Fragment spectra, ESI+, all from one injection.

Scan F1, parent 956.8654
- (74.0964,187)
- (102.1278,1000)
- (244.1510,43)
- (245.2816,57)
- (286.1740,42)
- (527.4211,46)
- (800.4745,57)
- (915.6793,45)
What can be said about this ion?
Composition C61H114NO6+; not identified further. Estimated probability 0.92. tR 8.3 min.

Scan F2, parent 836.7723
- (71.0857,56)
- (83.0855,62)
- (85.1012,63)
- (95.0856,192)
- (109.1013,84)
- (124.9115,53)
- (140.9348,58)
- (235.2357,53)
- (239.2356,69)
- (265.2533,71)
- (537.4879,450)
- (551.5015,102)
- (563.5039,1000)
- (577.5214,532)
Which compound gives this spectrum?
[M+NH4]+ of TG 49:1, C52H98O6 (rule-based lipid annotation). Sum composition; the individual chains are not resolved. tR 8.5 min.
Peak formulas, by exact mass: 71.0857 C5H11+; 83.0855 C6H11+; 85.1012 C6H13+; 95.0856 C7H11+; 109.1013 C8H13+; 265.2533 C18H33O+; 537.4879 C34H65O4+; 551.5015 C35H67O4+; 563.5039 C36H67O4+; 577.5214 C37H69O4+

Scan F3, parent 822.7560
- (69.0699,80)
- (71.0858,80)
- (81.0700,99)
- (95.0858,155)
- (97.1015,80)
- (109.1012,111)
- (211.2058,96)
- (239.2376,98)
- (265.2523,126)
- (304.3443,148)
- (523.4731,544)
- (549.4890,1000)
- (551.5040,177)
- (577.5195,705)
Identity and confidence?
Lipid: TG 48:1 (C51H96O6, [M+NH4]+). tR 8.4 min.
Peak formulas, by exact mass: 69.0699 C5H9+; 71.0858 C5H11+; 81.0700 C6H9+; 95.0858 C7H11+; 97.1015 C7H13+; 109.1012 C8H13+; 211.2058 C14H27O+; 239.2376 C16H31O+; 265.2523 C18H33O+; 523.4731 C33H63O4+; 549.4890 C35H65O4+; 551.5040 C35H67O4+; 577.5195 C37H69O4+

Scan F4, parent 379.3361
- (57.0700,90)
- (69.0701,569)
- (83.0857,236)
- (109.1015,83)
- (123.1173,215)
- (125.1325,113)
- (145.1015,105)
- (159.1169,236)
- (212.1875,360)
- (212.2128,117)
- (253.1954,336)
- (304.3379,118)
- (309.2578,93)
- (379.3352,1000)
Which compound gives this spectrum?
Composition C28H43+; not identified further. Class: Steroids and steroid derivatives. Estimated probability 0.99. tR 9.0 min.
Peak formulas, by exact mass: 57.0700 C4H9+; 69.0701 C5H9+; 83.0857 C6H11+; 109.1015 C8H13+; 123.1173 C9H15+; 125.1325 C9H17+; 145.1015 C11H13+; 159.1169 C12H15+; 253.1954 C19H25+; 309.2578 C23H33+ (C5H10 lost); 379.3352 precursor

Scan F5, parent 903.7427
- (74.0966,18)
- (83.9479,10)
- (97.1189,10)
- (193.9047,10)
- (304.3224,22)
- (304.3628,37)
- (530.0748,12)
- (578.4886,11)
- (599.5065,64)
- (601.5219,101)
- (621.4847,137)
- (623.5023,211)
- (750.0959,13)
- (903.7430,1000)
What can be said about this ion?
Ion C57H100NaO6+, likely [M+Na]+ of C57H100O6; structure open. Estimated probability 0.91. tR 8.3 min.
Peak formulas, by exact mass: 599.5065 C39H67O4+; 601.5219 C39H69O4+; 621.4847 C39H66NaO4+; 903.7430 precursor

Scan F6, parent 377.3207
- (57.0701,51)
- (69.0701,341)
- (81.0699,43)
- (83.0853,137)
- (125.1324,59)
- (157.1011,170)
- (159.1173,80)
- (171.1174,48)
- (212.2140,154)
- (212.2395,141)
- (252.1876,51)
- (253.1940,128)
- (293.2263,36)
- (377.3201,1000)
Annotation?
Composition C28H41+; not identified further. Class: Steroids and steroid derivatives. Estimated probability 1.00. tR 8.5 min.
Peak formulas, by exact mass: 57.0701 C4H9+; 69.0701 C5H9+; 81.0699 C6H9+; 83.0853 C6H11+; 125.1324 C9H17+; 157.1011 C12H13+; 159.1173 C12H15+; 171.1174 C13H15+; 252.1876 C19H24+•; 253.1940 C19H25+; 293.2263 C22H29+ (C6H12 lost); 377.3201 precursor

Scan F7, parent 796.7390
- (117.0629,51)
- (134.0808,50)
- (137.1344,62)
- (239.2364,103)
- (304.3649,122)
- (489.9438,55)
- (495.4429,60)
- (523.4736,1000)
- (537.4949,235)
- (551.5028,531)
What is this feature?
Level 3: TG 46:0 | C49H94O6 | [M+NH4]+. tR 8.4 min.
Peak formulas, by exact mass: 134.0808 C5H12NO3+; 239.2364 C16H31O+; 495.4429 C31H59O4+; 523.4736 C33H63O4+; 551.5028 C35H67O4+

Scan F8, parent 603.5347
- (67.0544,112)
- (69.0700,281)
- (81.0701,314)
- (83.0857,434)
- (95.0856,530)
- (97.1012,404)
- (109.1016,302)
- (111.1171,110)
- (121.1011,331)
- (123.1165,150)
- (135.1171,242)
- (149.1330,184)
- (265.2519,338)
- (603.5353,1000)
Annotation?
Composition C39H71O4+; not identified further. Class: Glycerolipids. Estimated probability 1.00. tR 8.5 min.
Peak formulas, by exact mass: 67.0544 C5H7+; 69.0700 C5H9+; 81.0701 C6H9+; 83.0857 C6H11+; 95.0856 C7H11+; 97.1012 C7H13+; 109.1016 C8H13+; 111.1171 C8H15+; 121.1011 C9H13+; 123.1165 C9H15+; 135.1171 C10H15+; 149.1330 C11H17+; 265.2519 C18H33O+; 603.5353 precursor

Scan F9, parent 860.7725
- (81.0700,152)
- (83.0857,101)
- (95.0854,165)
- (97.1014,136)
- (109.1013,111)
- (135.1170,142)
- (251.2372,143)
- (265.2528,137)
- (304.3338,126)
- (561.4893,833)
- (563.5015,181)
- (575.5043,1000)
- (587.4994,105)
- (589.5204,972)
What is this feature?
Lipid: TG 51:3 (C54H98O6, [M+NH4]+). tR 8.3 min.
Peak formulas, by exact mass: 81.0700 C6H9+; 83.0857 C6H11+; 95.0854 C7H11+; 97.1014 C7H13+; 109.1013 C8H13+; 135.1170 C10H15+; 251.2372 C17H31O+; 265.2528 C18H33O+; 561.4893 C36H65O4+; 563.5015 C36H67O4+; 575.5043 C37H67O4+; 589.5204 C38H69O4+

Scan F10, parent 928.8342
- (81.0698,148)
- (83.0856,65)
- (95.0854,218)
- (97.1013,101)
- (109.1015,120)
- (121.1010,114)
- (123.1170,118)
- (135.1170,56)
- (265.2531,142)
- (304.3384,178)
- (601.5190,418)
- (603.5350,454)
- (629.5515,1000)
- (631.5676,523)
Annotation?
Level 3: TG 56:4 | C59H106O6 | [M+NH4]+. tR 8.5 min.
Peak formulas, by exact mass: 81.0698 C6H9+; 83.0856 C6H11+; 95.0854 C7H11+; 97.1013 C7H13+; 109.1015 C8H13+; 121.1010 C9H13+; 123.1170 C9H15+; 135.1170 C10H15+; 265.2531 C18H33O+; 601.5190 C39H69O4+; 603.5350 C39H71O4+; 629.5515 C41H73O4+; 631.5676 C41H75O4+

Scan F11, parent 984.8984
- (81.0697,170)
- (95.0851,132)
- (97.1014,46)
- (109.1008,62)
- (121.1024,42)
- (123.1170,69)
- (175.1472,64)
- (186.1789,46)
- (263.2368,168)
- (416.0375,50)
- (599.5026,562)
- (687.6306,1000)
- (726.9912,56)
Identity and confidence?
Lipid: TG 60:4 (C63H114O6, [M+NH4]+). Sum composition; the individual chains are not resolved. tR 8.8 min.
Peak formulas, by exact mass: 81.0697 C6H9+; 95.0851 C7H11+; 97.1014 C7H13+; 109.1008 C8H13+; 123.1170 C9H15+; 263.2368 C18H31O+; 599.5026 C39H67O4+; 687.6306 C45H83O4+

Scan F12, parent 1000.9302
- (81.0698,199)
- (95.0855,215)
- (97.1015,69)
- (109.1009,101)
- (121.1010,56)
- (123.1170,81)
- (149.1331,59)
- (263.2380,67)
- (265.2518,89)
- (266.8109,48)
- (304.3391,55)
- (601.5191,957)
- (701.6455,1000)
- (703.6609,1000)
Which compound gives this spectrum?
[M+NH4]+ of TG 61:3, C64H118O6 (rule-based lipid annotation). tR 9.1 min.
Peak formulas, by exact mass: 81.0698 C6H9+; 95.0855 C7H11+; 97.1015 C7H13+; 109.1009 C8H13+; 121.1010 C9H13+; 123.1170 C9H15+; 149.1331 C11H17+; 263.2380 C18H31O+; 265.2518 C18H33O+; 601.5191 C39H69O4+; 701.6455 C46H85O4+; 703.6609 C46H87O4+

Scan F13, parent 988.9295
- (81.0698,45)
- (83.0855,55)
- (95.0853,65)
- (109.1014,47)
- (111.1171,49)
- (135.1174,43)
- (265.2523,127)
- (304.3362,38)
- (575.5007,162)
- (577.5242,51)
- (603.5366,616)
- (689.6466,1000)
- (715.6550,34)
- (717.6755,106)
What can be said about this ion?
Lipid: TG 60:2 (C63H118O6, [M+NH4]+). Sum composition; the individual chains are not resolved. tR 9.1 min.
Peak formulas, by exact mass: 81.0698 C6H9+; 83.0855 C6H11+; 95.0853 C7H11+; 109.1014 C8H13+; 111.1171 C8H15+; 135.1174 C10H15+; 265.2523 C18H33O+; 575.5007 C37H67O4+; 603.5366 C39H71O4+; 689.6466 C45H85O4+; 717.6755 C47H89O4+

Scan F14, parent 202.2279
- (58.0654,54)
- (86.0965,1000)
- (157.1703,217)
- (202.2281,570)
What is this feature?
Composition C11H28N3+; not identified further. Class: Organonitrogen compounds. Estimated probability 1.00. tR 10.5 min.
Chance of each structure for C11H27N3 [M+H]+: 2,6,10-Trimethyl-2,6,10-triazaundecane, CN(C)CCCN(C)CCCN(C)C 0.37; not listed 0.63
Peak formulas, by exact mass: 58.0654 C3H8N+; 86.0965 C5H12N+; 157.1703 C9H21N2+ (C2H7N lost); 202.2281 precursor

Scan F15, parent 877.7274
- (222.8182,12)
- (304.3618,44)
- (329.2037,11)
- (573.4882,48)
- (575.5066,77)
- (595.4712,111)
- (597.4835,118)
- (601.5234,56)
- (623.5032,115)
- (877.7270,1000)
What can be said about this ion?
Ion C55H98NaO6+, likely [M+Na]+ of C55H98O6; structure open. Class: Glycerolipids. Estimated probability 0.93. tR 8.3 min.
Peak formulas, by exact mass: 575.5066 C37H67O4+; 597.4835 C37H66NaO4+; 877.7270 precursor

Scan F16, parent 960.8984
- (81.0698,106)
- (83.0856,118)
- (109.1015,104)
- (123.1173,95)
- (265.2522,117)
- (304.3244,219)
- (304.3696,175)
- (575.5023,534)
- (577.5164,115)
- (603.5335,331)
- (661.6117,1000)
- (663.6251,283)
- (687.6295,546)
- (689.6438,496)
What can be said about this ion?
Level 3: TG 58:2 | C61H114O6 | [M+NH4]+. Only the total of carbons and double bonds is known. tR 9.0 min.
Peak formulas, by exact mass: 81.0698 C6H9+; 83.0856 C6H11+; 109.1015 C8H13+; 123.1173 C9H15+; 265.2522 C18H33O+; 575.5023 C37H67O4+; 577.5164 C37H69O4+; 603.5335 C39H71O4+; 661.6117 C43H81O4+; 687.6295 C45H83O4+; 689.6438 C45H85O4+

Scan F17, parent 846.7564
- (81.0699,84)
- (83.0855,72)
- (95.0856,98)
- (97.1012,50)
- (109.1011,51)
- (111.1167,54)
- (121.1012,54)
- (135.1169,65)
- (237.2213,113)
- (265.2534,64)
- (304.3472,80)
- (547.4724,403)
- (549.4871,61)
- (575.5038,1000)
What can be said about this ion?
[M+NH4]+ of TG 50:3, C53H96O6 (rule-based lipid annotation). tR 8.2 min.
Peak formulas, by exact mass: 81.0699 C6H9+; 83.0855 C6H11+; 95.0856 C7H11+; 97.1012 C7H13+; 109.1011 C8H13+; 111.1167 C8H15+; 121.1012 C9H13+; 135.1169 C10H15+; 237.2213 C16H29O+; 265.2534 C18H33O+; 547.4724 C35H63O4+; 549.4871 C35H65O4+; 575.5038 C37H67O4+

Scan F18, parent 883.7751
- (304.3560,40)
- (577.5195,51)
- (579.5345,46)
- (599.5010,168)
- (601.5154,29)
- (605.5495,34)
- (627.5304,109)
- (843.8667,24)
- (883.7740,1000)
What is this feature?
Ion C55H104NaO6+, likely [M+Na]+ of C55H104O6; structure open. Class: Glycerolipids. Estimated probability 0.96. tR 8.7 min.
Peak formulas, by exact mass: 599.5010 C37H68NaO4+; 601.5154 C37H70NaO4+; 627.5304 C39H72NaO4+; 883.7740 precursor

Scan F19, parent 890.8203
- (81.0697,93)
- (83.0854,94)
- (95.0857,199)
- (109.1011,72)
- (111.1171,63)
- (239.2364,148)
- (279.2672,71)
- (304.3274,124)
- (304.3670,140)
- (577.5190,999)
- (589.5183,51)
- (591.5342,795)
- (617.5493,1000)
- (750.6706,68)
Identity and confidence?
[M+NH4]+ of TG 53:2, C56H104O6 (rule-based lipid annotation). tR 8.5 min.
Peak formulas, by exact mass: 81.0697 C6H9+; 83.0854 C6H11+; 95.0857 C7H11+; 109.1011 C8H13+; 111.1171 C8H15+; 239.2364 C16H31O+; 279.2672 C19H35O+; 577.5190 C37H69O4+; 589.5183 C38H69O4+; 591.5342 C38H71O4+; 617.5493 C40H73O4+

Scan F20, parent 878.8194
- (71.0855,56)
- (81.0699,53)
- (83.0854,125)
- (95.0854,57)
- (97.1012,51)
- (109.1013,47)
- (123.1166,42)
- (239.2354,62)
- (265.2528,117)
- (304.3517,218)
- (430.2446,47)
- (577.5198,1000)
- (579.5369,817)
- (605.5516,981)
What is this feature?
[M+NH4]+ of TG 52:1, C55H104O6 (rule-based lipid annotation). tR 8.6 min.
Peak formulas, by exact mass: 71.0855 C5H11+; 81.0699 C6H9+; 83.0854 C6H11+; 95.0854 C7H11+; 97.1012 C7H13+; 109.1013 C8H13+; 123.1166 C9H15+; 265.2528 C18H33O+; 577.5198 C37H69O4+; 579.5369 C37H71O4+; 605.5516 C39H73O4+

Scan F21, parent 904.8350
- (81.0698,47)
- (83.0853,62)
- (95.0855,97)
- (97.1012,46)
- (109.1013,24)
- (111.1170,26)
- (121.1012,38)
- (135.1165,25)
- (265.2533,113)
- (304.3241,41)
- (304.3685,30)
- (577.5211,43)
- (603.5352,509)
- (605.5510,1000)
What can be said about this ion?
triacylglycerol; TG 54:2; C57H106O6; [M+NH4]+. Only the total of carbons and double bonds is known. tR 8.6 min.
Peak formulas, by exact mass: 81.0698 C6H9+; 83.0853 C6H11+; 95.0855 C7H11+; 97.1012 C7H13+; 265.2533 C18H33O+; 577.5211 C37H69O4+; 603.5352 C39H71O4+; 605.5510 C39H73O4+

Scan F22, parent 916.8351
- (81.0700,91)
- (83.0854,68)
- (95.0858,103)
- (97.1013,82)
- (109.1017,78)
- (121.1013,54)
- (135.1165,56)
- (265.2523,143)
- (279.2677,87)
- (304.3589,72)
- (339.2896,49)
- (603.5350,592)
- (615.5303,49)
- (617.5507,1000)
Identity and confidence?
Level 3: TG 55:3 | C58H106O6 | [M+NH4]+. tR 8.5 min.
Peak formulas, by exact mass: 81.0700 C6H9+; 83.0854 C6H11+; 95.0858 C7H11+; 97.1013 C7H13+; 109.1017 C8H13+; 121.1013 C9H13+; 135.1165 C10H15+; 265.2523 C18H33O+; 279.2677 C19H35O+; 339.2896 C21H39O3+; 603.5350 C39H71O4+; 617.5507 C40H73O4+

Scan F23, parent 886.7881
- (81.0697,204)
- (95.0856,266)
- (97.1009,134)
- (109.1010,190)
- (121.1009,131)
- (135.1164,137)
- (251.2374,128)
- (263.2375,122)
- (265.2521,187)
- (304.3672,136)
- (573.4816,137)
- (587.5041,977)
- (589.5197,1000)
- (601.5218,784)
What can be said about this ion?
[M+NH4]+ of TG 53:4, C56H100O6 (rule-based lipid annotation). tR 8.3 min.
Peak formulas, by exact mass: 81.0697 C6H9+; 95.0856 C7H11+; 97.1009 C7H13+; 109.1010 C8H13+; 121.1009 C9H13+; 135.1164 C10H15+; 251.2374 C17H31O+; 263.2375 C18H31O+; 265.2521 C18H33O+; 587.5041 C38H67O4+; 589.5197 C38H69O4+; 601.5218 C39H69O4+

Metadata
Sample origin: Komagataella phaffii
Acquired on: Q Exactive HF
Material: yeast cells lipid extract
Method: 2D HILIC-RP LC-MS/MS, positive mode, Q Exactive HF, data-dependent
Project: Komagataella phaffii lipids 2D RP HILIC
